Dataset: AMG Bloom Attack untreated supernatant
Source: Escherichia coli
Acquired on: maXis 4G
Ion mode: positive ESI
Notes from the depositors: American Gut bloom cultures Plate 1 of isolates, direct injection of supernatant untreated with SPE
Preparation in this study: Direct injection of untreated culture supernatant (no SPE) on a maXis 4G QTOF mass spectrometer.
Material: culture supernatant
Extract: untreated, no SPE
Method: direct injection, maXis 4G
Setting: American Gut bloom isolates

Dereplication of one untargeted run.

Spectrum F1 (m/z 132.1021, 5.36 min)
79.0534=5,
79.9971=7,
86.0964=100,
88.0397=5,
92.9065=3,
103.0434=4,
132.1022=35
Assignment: Ion C6H14NO2+, likely [M+H]+ of C6H13NO2; structure open. Likely class: Carboxylic acids and derivatives.
Chance of each structure for C6H13NO2 [M+H]+: Isoleucine, CCC(C)C(N)C(=O)O 21% | Leucine, CC(C)CC(N)C(=O)O 5% | something else 74%
Peak formulas, by exact mass: 79.0534 C6H7+ (2 H2O + NH3 lost) | 86.0964 C5H12N+ (CH2O2 lost) | 88.0397 C3H6NO2+ (C3H8 lost) | 132.1022 C6H14NO2+ precursor

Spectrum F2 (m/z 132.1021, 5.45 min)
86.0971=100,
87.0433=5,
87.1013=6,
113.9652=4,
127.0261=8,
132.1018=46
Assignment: Ion C6H14NO2+, likely [M+H]+ of C6H13NO2; structure open.
Chance of each structure for C6H13NO2 [M+H]+: Leucine, CC(C)CC(N)C(=O)O 34% | something else 66%
Peak formulas, by exact mass: 86.0971 C5H12N+ (CH2O2 lost) | 87.0433 C4H7O2+ (C2H7N lost) | 132.1018 C6H14NO2+ precursor

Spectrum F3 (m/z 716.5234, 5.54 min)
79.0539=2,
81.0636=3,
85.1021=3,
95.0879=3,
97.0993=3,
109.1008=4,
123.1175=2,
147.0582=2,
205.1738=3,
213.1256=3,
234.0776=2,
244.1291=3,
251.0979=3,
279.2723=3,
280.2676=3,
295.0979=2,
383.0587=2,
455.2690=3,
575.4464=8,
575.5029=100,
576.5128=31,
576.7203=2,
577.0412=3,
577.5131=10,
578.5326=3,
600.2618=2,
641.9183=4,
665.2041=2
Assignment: Fragments are those of a phosphatidylethanolamine. Mass fits PE 34:2, C39H74NO8P, as [M+H]+. Only the total of carbons and double bonds is known.
Peak formulas, by exact mass: 109.1008 C8H13+ | 575.4464 C32H64O6P+ | 575.5029 C37H67O4+ | 576.5128 C33H71NO4P+

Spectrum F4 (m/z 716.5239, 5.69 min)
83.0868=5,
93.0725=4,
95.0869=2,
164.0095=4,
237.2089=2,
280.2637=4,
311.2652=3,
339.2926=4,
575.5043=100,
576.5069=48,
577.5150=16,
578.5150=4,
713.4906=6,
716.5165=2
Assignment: PE 34:2, C39H74NO8P, [M+H]+; phosphatidylethanolamine by its class-specific fragments. Sum composition; the individual chains are not resolved.
Peak formulas, by exact mass: 280.2637 C18H34NO+ | 575.5043 C37H67O4+ | 578.5150 C36H68NO4+ | 716.5165 C39H75NO8P+ precursor

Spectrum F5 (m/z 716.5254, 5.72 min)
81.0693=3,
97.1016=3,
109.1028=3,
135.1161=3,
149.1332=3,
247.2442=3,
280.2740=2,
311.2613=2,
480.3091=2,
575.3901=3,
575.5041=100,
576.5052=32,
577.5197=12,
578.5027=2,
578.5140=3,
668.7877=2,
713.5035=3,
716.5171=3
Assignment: PE 34:2, C39H74NO8P, [M+H]+; phosphatidylethanolamine by its class-specific fragments. Only the total of carbons and double bonds is known.
Peak formulas, by exact mass: 575.5041 C37H67O4+ | 577.5197 C37H69O4+ | 716.5171 C39H75NO8P+ precursor

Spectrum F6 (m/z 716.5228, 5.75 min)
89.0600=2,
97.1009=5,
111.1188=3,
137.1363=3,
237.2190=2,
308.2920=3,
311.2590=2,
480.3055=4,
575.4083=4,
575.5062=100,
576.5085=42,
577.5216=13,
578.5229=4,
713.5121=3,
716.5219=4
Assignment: Lipid: PE 34:2 (C39H74NO8P, [M+H]+).
Peak formulas, by exact mass: 97.1009 C7H13+ | 575.5062 C37H67O4+ | 577.5216 C37H69O4+ | 716.5219 C39H75NO8P+ precursor

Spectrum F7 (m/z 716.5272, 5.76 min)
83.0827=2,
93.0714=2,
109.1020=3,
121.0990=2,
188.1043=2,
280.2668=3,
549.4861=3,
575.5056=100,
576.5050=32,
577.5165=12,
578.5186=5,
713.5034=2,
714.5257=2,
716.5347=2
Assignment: [M+H]+ of PE 34:2, C39H74NO8P (rule-based lipid annotation).
Peak formulas, by exact mass: 575.5056 C37H67O4+ | 577.5165 C37H69O4+

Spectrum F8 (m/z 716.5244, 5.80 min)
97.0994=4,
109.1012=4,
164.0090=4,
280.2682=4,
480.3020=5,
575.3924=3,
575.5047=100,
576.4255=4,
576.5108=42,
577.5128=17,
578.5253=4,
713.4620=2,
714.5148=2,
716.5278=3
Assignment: Lipid: PE 34:2 (C39H74NO8P, [M+H]+).
Peak formulas, by exact mass: 575.5047 C37H67O4+ | 716.5278 C39H75NO8P+ precursor

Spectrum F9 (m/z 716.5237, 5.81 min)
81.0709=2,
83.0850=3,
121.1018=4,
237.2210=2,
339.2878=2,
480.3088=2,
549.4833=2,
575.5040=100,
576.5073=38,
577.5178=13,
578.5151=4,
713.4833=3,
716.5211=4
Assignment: [M+H]+ of PE 34:2, C39H74NO8P (rule-based lipid annotation).
Peak formulas, by exact mass: 575.5040 C37H67O4+ | 577.5178 C37H69O4+ | 716.5211 C39H75NO8P+ precursor

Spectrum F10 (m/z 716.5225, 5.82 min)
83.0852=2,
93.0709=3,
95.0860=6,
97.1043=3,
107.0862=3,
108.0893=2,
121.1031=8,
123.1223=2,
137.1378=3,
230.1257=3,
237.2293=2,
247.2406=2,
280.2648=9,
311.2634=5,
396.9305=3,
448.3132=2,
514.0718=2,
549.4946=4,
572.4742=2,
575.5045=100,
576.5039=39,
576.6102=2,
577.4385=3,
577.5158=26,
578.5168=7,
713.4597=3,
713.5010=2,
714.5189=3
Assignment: Lipid: PE 34:2 (C39H74NO8P, [M+H]+).
Peak formulas, by exact mass: 95.0860 C7H11+ | 280.2648 C18H34NO+ | 575.5045 C37H67O4+ | 577.5158 C37H69O4+

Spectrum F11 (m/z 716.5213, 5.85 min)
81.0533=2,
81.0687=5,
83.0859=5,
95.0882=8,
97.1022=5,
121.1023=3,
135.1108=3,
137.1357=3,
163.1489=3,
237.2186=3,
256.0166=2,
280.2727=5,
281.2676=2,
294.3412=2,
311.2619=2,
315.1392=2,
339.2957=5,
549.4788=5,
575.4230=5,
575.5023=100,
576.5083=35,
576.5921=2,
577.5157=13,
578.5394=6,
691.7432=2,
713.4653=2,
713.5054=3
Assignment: [M+H]+ of PE 34:2, C39H74NO8P (rule-based lipid annotation). Sum composition; the individual chains are not resolved.
Peak formulas, by exact mass: 83.0859 C6H11+ | 97.1022 C7H13+ | 575.5023 C37H67O4+ | 577.5157 C37H69O4+

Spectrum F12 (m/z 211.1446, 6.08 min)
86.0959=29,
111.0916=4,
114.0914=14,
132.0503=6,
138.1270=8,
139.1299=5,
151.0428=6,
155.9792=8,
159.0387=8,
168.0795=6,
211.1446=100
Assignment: Ion C11H19N2O2+, likely [M+H]+ of C11H18N2O2; structure open.
Chance of each structure for C11H18N2O2 [M+H]+: Cyclo(proline-leucine), CC(C)CC1NC(=O)C2CCCN2C1=O 34% | CCCCC1NC(=O)C2CCCN2C1=O 6% | something else 60%
Peak formulas, by exact mass: 86.0959 C5H12N+ | 111.0916 C6H11N2+ | 114.0914 C6H12NO+ (C5H7NO lost) | 138.1270 C9H16N+ (C2H3NO2 lost) | 211.1446 C11H19N2O2+ precursor

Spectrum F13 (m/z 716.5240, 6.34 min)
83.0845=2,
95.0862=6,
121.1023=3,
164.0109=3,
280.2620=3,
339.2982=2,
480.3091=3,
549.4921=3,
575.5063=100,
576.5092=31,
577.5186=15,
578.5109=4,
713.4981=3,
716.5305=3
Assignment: Fragments are those of a phosphatidylethanolamine. Mass fits PE 34:2, C39H74NO8P, as [M+H]+.
Peak formulas, by exact mass: 95.0862 C7H11+ | 575.5063 C37H67O4+ | 577.5186 C37H69O4+ | 716.5305 C39H75NO8P+ precursor

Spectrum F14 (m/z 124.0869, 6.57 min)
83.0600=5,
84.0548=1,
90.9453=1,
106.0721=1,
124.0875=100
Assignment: Composition C6H10N3+; not identified further.
Peak formulas, by exact mass: 83.0600 C4H7N2+ (C2H3N lost) | 84.0548 C3H6N3+ (C3H4 lost) | 124.0875 C6H10N3+ precursor

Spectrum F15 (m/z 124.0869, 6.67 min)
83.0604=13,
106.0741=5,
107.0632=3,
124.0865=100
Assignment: Composition C6H10N3+; not identified further.
Peak formulas, by exact mass: 83.0604 C4H7N2+ (C2H3N lost) | 124.0865 C6H10N3+ precursor

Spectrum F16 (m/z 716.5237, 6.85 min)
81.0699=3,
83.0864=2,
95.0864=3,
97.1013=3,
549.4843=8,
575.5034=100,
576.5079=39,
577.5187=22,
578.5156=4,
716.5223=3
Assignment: Level 3: PE 34:2 | C39H74NO8P | [M+H]+.
Peak formulas, by exact mass: 575.5034 C37H67O4+ | 577.5187 C37H69O4+ | 716.5223 C39H75NO8P+ precursor

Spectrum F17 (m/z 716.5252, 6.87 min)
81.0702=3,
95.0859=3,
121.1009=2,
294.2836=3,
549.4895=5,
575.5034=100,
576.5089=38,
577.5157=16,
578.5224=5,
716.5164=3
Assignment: Fragments are those of a phosphatidylethanolamine. Mass fits PE 34:2, C39H74NO8P, as [M+H]+.
Peak formulas, by exact mass: 549.4895 C35H65O4+ | 575.5034 C37H67O4+ | 577.5157 C37H69O4+ | 716.5164 C39H75NO8P+ precursor

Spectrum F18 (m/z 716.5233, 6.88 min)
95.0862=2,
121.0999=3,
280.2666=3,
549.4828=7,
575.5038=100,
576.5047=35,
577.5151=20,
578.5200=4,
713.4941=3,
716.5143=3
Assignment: Level 3: PE 34:2 | C39H74NO8P | [M+H]+.
Peak formulas, by exact mass: 575.5038 C37H67O4+

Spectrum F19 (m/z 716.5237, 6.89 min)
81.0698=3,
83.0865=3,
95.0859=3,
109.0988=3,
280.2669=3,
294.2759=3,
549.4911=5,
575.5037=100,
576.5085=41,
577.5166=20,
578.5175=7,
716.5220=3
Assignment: Fragments are those of a phosphatidylethanolamine. Mass fits PE 34:2, C39H74NO8P, as [M+H]+.
Peak formulas, by exact mass: 575.5037 C37H67O4+ | 577.5166 C37H69O4+ | 716.5220 C39H75NO8P+ precursor

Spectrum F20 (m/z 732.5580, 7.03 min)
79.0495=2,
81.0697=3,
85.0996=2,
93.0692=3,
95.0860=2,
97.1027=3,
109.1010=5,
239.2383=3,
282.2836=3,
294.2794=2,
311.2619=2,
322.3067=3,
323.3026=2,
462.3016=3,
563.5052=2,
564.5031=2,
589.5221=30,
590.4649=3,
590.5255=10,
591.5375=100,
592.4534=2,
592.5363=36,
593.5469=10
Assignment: Level 3: PE 35:1 | C40H78NO8P | [M+H]+. Only the total of carbons and double bonds is known.
Peak formulas, by exact mass: 109.1010 C8H13+ | 589.5221 C38H69O4+ | 591.5375 C38H71O4+ | 593.5469 C38H73O4+

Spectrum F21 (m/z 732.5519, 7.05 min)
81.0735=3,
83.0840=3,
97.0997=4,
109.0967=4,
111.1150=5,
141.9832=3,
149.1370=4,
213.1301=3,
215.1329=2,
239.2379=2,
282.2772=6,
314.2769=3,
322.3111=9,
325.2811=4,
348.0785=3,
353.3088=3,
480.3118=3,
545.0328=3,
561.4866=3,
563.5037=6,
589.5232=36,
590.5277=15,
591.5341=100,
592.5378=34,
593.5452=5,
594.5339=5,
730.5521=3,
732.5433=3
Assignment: Level 3: PE 35:1 | C40H78NO8P | [M+H]+.
Peak formulas, by exact mass: 322.3111 C21H40NO+ | 563.5037 C36H67O4+ | 589.5232 C38H69O4+ | 591.5341 C38H71O4+

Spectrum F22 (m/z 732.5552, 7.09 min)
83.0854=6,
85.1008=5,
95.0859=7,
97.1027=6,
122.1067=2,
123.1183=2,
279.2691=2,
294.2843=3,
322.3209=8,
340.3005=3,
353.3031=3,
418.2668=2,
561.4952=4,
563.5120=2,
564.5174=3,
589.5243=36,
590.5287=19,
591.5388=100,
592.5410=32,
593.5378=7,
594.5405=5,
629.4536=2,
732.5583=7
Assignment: phosphatidylethanolamine; PE 35:1; C40H78NO8P; [M+H]+.
Peak formulas, by exact mass: 83.0854 C6H11+ | 85.1008 C6H13+ | 95.0859 C7H11+ | 590.5287 C34H73NO4P+ | 591.5388 C38H71O4+ | 732.5583 C40H79NO8P+ precursor
